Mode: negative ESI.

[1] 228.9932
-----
59.014 [14%] "C2H3O2-"
68.996 [19%] "CF3-"
112.986 [100%] "C2F3O2-"
130.983 [16%]
131.984 [5%]
132.980 [4%]
182.987 [3%]
207.020 [3%]
-----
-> Ion formula C4H3F6O4-; adduct and structure open. Likely class: Organooxygen compounds. Observed at 9.4 min. CE 40.

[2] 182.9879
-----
68.996 [73%] "CF3-"
86.987 [7%]
112.986 [100%] "C2F3O2- (loss of CHF3)"
180.839 [12%]
-----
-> Ion formula C3HF6O2-; adduct and structure open. Likely class: Organooxygen compounds. Observed at 9.5 min. CE 40.

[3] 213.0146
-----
59.014 [8%]
80.014 [4%] "C4H2NO-"
87.009 [4%]
197.991 [100%]
198.995 [8%]
213.015 [8%] "precursor"
-----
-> Likely formula C7H6N2O6 ([M-H]-, ion C7H5N2O6-). Observed at 9.5 min. CE 40.
Ranked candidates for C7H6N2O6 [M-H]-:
  2-Methoxy-4,6-dinitrophenol, COc1cc([N+](=O)[O-])cc([N+](=O)[O-])c1O 10%
  3,5-dinitroguaiacol, COc1c(O)cc([N+](=O)[O-])cc1[N+](=O)[O-] 6%
  2-methoxy-3,4-dinitrophenol, COc1c(O)ccc([N+](=O)[O-])c1[N+](=O)[O-] 4%
  not listed 80%

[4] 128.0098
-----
59.014 [3%]
61.988 [100%]
82.990 [7%]
83.050 [14%]
84.985 [13%]
85.004 [7%] "C2HN2O2- (loss of HNCO)"
-----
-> Ion formula C3H2N3O3-; adduct and structure open. Observed at 9.5 min. CE 40.

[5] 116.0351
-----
57.032 [8%]
59.014 [50%] "C2H3O2- (loss of C2H3NO)"
68.996 [61%]
69.999 [16%]
71.050 [16%]
72.045 [40%] "C3H6NO- (loss of CO2)"
73.029 [100%] "C3H5O2- (loss of HNCO)"
98.025 [62%] "C4H4NO2- (loss of H2O)"
99.009 [13%] "C4H3O3- (loss of NH3)"
99.926 [87%]
102.072 [9%]
102.989 [48%]
116.035 [39%] "precursor"
-----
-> Ion formula C4H6NO3-; adduct and structure open. Observed at 9.5 min. CE 40.

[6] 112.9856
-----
68.996 [100%] "CF3- (loss of CO2)"
84.991 [7%] "CF3O- (loss of CO)"
112.986 [6%] "precursor"
-----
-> Ion formula C2F3O2-; adduct and structure open. Likely class: Carboxylic acids and derivatives. May be an in-source fragment. Observed at 9.5 min. CE 40.

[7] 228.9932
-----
59.014 [14%] "C2H3O2-"
68.995 [20%] "CF3-"
112.986 [100%] "C2F3O2-"
130.983 [3%]
132.981 [5%]
-----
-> Ion formula C4H3F6O4-; adduct and structure open. Likely class: Organooxygen compounds. Observed at 9.6 min. CE 40.

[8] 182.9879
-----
68.996 [75%] "CF3-"
86.986 [7%]
112.986 [100%] "C2F3O2- (loss of CHF3)"
180.839 [11%]
-----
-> Ion formula C3HF6O2-; adduct and structure open. Likely class: Organooxygen compounds. Observed at 9.6 min. CE 40.

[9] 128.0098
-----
59.014 [3%]
61.988 [100%]
82.990 [7%]
83.050 [15%]
84.985 [14%]
85.005 [8%] "C2HN2O2- (loss of HNCO)"
85.030 [4%]
99.926 [3%]
128.010 [8%] "precursor"
-----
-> Ion formula C3H2N3O3-; adduct and structure open. Observed at 9.7 min. CE 40.

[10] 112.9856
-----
68.996 [100%] "CF3- (loss of CO2)"
84.991 [4%] "CF3O- (loss of CO)"
112.986 [6%] "precursor"
-----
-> Ion formula C2F3O2-; adduct and structure open. Likely class: Carboxylic acids and derivatives. May be an in-source fragment. Observed at 9.7 min. CE 40.

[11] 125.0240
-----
69.034 [11%] "C4H5O- (loss of C2O2)"
82.989 [23%]
83.050 [58%]
95.014 [15%] "C5H3O2- (loss of CH2O)"
97.030 [72%] "C5H5O2- (loss of CO)"
125.024 [100%] "precursor"
-----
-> Likely formula C6H6O3 ([M-H]-, ion C6H5O3-). Observed at 9.7 min. CE 40.
Ranked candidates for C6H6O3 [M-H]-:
  5-Hydroxymethyl-2-furancarboxaldehyde, O=Cc1ccc(CO)o1 14%
  3-hydroxy-4-methylfuran-2-carbaldehyde, Cc1coc(C=O)c1O 6%
  Hydroxyquinol, Oc1ccc(O)c(O)c1 5%
  Levoglucosenone, O=C1C=CC2COC1O2 5%
  O=Cc1cc(CO)co1 5%
  not listed 65%

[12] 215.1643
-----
57.902 [6%]
59.013 [100%] "C2H3O2-"
91.094 [6%]
171.103 [8%] "C9H15O3- (loss of C3H8)"
197.992 [29%]
-----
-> Ion formula C12H23O3-; adduct and structure open. Observed at 9.7 min. CE 40.

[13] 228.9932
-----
59.013 [16%] "C2H3O2-"
68.995 [19%] "CF3-"
112.986 [100%] "C2F3O2-"
130.983 [9%]
-----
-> Ion formula C4H3F6O4-; adduct and structure open. Likely class: Organooxygen compounds. Observed at 9.8 min. CE 40.

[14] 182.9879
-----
68.996 [76%] "CF3-"
86.986 [7%]
112.986 [100%] "C2F3O2- (loss of CHF3)"
180.839 [11%]
-----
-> Ion formula C3HF6O2-; adduct and structure open. Likely class: Organooxygen compounds. Observed at 9.8 min. CE 40.

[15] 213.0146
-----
59.014 [9%]
73.029 [3%]
80.014 [6%] "C4H2NO-"
87.009 [5%] "C3H3O3-"
126.904 [3%]
169.160 [4%]
197.991 [100%]
198.995 [3%]
213.014 [11%] "precursor"
-----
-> Likely formula C7H6N2O6 ([M-H]-, ion C7H5N2O6-). Observed at 9.8 min. CE 40.
Ranked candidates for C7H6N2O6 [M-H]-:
  2-Methoxy-4,6-dinitrophenol, COc1cc([N+](=O)[O-])cc([N+](=O)[O-])c1O 10%
  3,5-dinitroguaiacol, COc1c(O)cc([N+](=O)[O-])cc1[N+](=O)[O-] 6%
  2-methoxy-3,4-dinitrophenol, COc1c(O)ccc([N+](=O)[O-])c1[N+](=O)[O-] 4%
  not listed 80%

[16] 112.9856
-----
68.996 [100%] "CF3- (loss of CO2)"
84.991 [3%]
112.985 [5%] "precursor"
-----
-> Ion formula C2F3O2-; adduct and structure open. Likely class: Carboxylic acids and derivatives. May be an in-source fragment. Observed at 9.9 min. CE 40.

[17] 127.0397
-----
59.014 [47%] "C2H3O2- (loss of C4H4O)"
83.050 [100%] "C5H7O- (loss of CO2)"
84.985 [63%]
85.005 [55%]
85.030 [42%] "C4H5O2- (loss of C2H2O)"
-----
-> Ion formula C6H7O3-; adduct and structure open. Observed at 9.9 min. CE 40.

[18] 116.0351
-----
59.014 [51%] "C2H3O2- (loss of C2H3NO)"
68.995 [74%]
69.999 [19%]
71.014 [16%] "C3H3O2- (loss of CH3NO)"
71.050 [54%]
72.045 [38%] "C3H6NO- (loss of CO2)"
73.029 [100%] "C3H5O2- (loss of HNCO)"
74.024 [12%] "C2H4NO2- (loss of C2H2O)"
74.092 [9%]
87.067 [9%]
98.025 [70%] "C4H4NO2- (loss of H2O)"
99.926 [93%]
102.989 [16%]
116.035 [21%] "precursor"
-----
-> Ion formula C4H6NO3-; adduct and structure open. Observed at 9.9 min. CE 40.

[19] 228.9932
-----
59.013 [15%] "C2H3O2-"
68.995 [23%] "CF3-"
71.050 [4%]
87.045 [5%]
112.986 [100%] "C2F3O2-"
130.984 [5%]
-----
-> Ion formula C4H3F6O4-; adduct and structure open. Likely class: Organooxygen compounds. Observed at 10.0 min. CE 40.

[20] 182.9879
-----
68.996 [79%] "CF3-"
86.986 [6%]
112.986 [100%] "C2F3O2- (loss of CHF3)"
113.989 [3%]
180.840 [8%]
-----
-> Ion formula C3HF6O2-; adduct and structure open. Likely class: Organooxygen compounds. Observed at 10.0 min. CE 40.

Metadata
Organism: Caenorhabditis elegans
Treatment: heat shock
Method: negative mode
Fraction: 4.5-5 min
Sample metadata: fractionation: fraction 4.5-5 min
Title: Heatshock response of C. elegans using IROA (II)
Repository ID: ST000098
